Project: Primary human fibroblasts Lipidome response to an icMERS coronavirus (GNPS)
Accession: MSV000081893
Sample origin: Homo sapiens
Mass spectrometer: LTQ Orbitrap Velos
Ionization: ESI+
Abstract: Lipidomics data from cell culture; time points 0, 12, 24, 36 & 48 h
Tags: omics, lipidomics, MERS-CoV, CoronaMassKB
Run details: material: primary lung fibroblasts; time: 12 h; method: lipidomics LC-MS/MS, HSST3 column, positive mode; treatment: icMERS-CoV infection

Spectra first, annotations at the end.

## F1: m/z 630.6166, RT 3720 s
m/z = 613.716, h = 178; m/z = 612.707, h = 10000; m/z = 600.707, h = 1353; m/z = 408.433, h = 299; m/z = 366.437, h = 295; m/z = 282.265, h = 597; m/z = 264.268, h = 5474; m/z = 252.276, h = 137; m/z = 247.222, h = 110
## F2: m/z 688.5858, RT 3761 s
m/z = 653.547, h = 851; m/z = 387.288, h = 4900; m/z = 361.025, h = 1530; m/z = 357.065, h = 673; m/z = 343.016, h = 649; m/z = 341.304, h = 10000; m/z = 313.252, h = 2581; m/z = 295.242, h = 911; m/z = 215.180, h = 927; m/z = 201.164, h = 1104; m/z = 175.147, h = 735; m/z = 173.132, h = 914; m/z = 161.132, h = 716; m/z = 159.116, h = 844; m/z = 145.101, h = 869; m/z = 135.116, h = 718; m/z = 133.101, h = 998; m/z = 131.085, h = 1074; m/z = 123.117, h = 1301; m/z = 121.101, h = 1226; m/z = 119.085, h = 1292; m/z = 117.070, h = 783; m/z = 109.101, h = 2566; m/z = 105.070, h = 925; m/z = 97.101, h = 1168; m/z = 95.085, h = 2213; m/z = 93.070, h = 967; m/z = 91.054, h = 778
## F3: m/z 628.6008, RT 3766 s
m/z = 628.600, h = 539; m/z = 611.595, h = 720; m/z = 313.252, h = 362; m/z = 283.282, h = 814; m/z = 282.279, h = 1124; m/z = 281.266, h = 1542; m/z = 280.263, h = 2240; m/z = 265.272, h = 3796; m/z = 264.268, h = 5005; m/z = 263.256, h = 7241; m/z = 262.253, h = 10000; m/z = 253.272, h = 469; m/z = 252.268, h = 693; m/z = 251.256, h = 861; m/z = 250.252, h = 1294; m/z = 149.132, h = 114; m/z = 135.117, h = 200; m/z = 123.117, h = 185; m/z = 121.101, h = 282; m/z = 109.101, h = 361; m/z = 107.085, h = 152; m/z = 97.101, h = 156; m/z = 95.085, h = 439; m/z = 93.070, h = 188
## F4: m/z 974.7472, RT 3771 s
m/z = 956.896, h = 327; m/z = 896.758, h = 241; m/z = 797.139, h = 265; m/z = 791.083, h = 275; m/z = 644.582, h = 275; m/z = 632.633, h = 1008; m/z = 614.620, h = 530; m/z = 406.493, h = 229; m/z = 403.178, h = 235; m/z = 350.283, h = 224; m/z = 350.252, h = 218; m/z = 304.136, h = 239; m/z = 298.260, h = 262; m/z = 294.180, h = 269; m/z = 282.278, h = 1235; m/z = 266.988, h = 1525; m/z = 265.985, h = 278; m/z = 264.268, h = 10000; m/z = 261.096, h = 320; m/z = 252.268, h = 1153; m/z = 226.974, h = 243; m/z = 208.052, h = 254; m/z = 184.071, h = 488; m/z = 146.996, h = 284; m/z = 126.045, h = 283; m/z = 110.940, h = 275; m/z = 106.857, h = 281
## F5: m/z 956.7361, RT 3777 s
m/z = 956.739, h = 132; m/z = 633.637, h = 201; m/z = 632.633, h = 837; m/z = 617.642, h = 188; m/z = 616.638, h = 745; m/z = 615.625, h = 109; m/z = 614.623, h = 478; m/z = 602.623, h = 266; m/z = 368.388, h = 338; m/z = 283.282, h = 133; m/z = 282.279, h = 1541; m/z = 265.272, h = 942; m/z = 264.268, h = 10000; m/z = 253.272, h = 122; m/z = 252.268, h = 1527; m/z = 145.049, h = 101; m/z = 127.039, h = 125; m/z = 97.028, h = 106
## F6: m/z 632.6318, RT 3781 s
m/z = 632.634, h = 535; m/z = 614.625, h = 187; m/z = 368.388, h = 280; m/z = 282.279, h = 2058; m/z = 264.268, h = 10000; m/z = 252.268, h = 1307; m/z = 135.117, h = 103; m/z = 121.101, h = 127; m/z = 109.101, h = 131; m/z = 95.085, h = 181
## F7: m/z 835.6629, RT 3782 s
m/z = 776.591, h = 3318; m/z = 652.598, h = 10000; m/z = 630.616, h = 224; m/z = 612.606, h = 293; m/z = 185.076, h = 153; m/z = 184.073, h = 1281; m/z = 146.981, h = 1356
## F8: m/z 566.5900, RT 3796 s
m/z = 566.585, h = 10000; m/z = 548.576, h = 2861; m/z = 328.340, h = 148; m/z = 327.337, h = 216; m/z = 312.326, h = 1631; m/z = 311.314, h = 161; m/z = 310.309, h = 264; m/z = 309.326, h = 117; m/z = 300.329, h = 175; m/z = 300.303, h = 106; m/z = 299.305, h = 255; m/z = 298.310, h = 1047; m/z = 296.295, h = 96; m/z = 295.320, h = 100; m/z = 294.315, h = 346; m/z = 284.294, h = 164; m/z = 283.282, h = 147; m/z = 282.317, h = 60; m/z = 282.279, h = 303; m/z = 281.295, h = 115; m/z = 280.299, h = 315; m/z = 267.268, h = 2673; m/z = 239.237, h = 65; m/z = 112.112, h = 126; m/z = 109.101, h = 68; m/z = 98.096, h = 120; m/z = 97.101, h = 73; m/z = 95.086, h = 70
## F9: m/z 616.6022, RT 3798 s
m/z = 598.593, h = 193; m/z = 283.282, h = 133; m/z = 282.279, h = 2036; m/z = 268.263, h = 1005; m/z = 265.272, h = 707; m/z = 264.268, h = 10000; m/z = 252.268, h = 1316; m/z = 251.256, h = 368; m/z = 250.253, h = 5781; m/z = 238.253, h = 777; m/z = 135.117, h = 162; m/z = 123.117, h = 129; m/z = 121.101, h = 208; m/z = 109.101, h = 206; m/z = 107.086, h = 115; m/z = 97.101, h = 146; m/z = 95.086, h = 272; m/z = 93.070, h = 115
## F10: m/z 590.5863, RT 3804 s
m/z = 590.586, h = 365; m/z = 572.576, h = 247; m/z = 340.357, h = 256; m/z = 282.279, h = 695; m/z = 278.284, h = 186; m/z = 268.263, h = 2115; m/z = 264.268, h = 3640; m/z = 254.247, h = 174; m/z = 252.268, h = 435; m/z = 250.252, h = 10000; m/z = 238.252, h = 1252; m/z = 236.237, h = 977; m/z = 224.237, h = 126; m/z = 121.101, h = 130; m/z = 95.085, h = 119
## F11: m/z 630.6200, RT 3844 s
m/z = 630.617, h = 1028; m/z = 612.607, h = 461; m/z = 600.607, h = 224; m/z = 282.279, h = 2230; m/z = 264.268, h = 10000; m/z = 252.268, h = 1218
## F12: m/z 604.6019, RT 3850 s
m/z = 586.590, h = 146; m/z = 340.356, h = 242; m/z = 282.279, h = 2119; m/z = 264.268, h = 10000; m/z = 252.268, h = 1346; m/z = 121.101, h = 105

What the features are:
F1 (630.6166): Head-group and chain ions give ceramide: Cer 18:1;O2/24:1, C42H81NO3, [M+H-H2O]+.
Annotated peaks: 264.268 C18H34N+
F2 (688.5858): DG 18:0_22:5, C43H74O5, [M+NH4]+; diacylglycerol by its class-specific fragments. Double-bond positions are not determined.
Annotated peaks: 653.547 C43H73O4+; 387.288 C25H39O3+; 341.304 C21H41O3+; 313.252 C22H33O+; 295.242 C22H31+; 215.180 C16H23+; 201.164 C15H21+; 175.147 C13H19+; 173.132 C13H17+; 161.132 C12H17+; 159.116 C12H15+; 145.101 C11H13+; 135.116 C10H15+; 133.101 C10H13+; 131.085 C10H11+; 123.117 C9H15+; 121.101 C9H13+; 119.085 C9H11+; 117.070 C9H9+; 109.101 C8H13+; 105.070 C8H9+; 97.101 C7H13+; 95.085 C7H11+; 93.070 C7H9+; 91.054 C7H7+
F3 (628.6008): Cer 42:3;O2, C42H79NO3, [M+H-H2O]+; ceramide by its class-specific fragments. Only the total of carbons and double bonds is known.
Annotated peaks: 628.600 precursor; 282.279 C18H36NO+; 280.263 C18H34NO+; 264.268 C18H34N+; 262.253 C18H32N+; 252.268 C17H34N+; 250.252 C17H32N+; 95.085 C7H11+
F4 (974.7472): Ion C54H104NO13+, likely [M+H]+ of C54H103NO13; structure open. Class: Sphingolipids.
Annotated peaks: 632.633 C42H82NO2+; 614.620 C42H80NO+; 282.278 C18H36NO+; 264.268 C18H34N+; 252.268 C17H34N+
Possible structures for C54H103NO13 [M+H]+ (probability): CCCCCCCCCCCCCC=CC(O)C(COC1OC(CO)C(O)C(O)C1OC1OC(CO)C(O)C(O)C1O)NC(=O)CCCCCCCCCCCCCCCCCCCCCCC 0.13; CCCCCCCCCCCCCC=CC(O)C(COC1OC(CO)C(O)C(OC2OC(CO)C(O)C(O)C2O)C1O)NC(=O)CCCCCCCCCCCCCCCCCCCCCCC 0.12; other 0.75
F5 (956.7361): Ion C54H102NO12+, likely [M+H-H2O]+ of C54H103NO13; structure open. Class: Sphingolipids.
Annotated peaks: 956.739 precursor; 632.633 C42H82NO2+; 616.638 C42H82NO+; 614.623 C42H80NO+; 282.279 C18H36NO+; 264.268 C18H34N+; 252.268 C17H34N+
F6 (632.6318): Lipid: Cer 18:1;O2/24:0 (C42H83NO3, [M+H-H2O]+).
Annotated peaks: 632.634 precursor; 282.279 C18H36NO+; 264.268 C18H34N+; 252.268 C17H34N+
F7 (835.6629): Ion C47H93N2NaO6P+, likely [M+Na]+ of C47H93N2O6P; structure open. Class: Sphingolipids.
Annotated peaks: 776.591 C44H84NNaO6P+; 146.981 C2H5NaO4P+
F8 (566.5900): Ion C37H76NO2+, likely [M+H]+ of C37H75NO2; structure open.
Annotated peaks: 566.585 precursor; 548.576 C37H74NO+; 312.326 C20H42NO+; 310.309 C20H40NO+; 298.310 C19H40NO+; 294.315 C20H40N+; 284.294 C18H38NO+; 282.279 C18H36NO+; 280.299 C19H38N+; 267.268 C18H35O+; 112.112 C7H14N+; 98.096 C6H12N+
F9 (616.6022): Ion formula C41H78NO2+; adduct and structure open. Class: Sphingolipids.
Annotated peaks: 282.279 C18H36NO+; 268.263 C17H34NO+; 264.268 C18H34N+; 252.268 C17H34N+; 250.253 C17H32N+; 238.253 C16H32N+
F10 (590.5863): Cer 39:1;O2, C39H77NO3, [M+H-H2O]+; ceramide by its class-specific fragments.
Annotated peaks: 590.586 precursor; 282.279 C18H36NO+; 268.263 C17H34NO+; 264.268 C18H34N+; 252.268 C17H34N+; 250.252 C17H32N+; 238.252 C16H32N+; 236.237 C16H30N+
F11 (630.6200): Ion formula C42H80NO2+; adduct and structure open. Class: Sphingolipids.
Annotated peaks: 630.617 precursor; 612.607 C42H78NO+; 282.279 C18H36NO+; 264.268 C18H34N+; 252.268 C17H34N+
F12 (604.6019): Lipid: Cer 18:1;O2/22:0 (C40H79NO3, [M+H-H2O]+). Double-bond positions are not determined.
Annotated peaks: 282.279 C18H36NO+; 264.268 C18H34N+; 252.268 C17H34N+
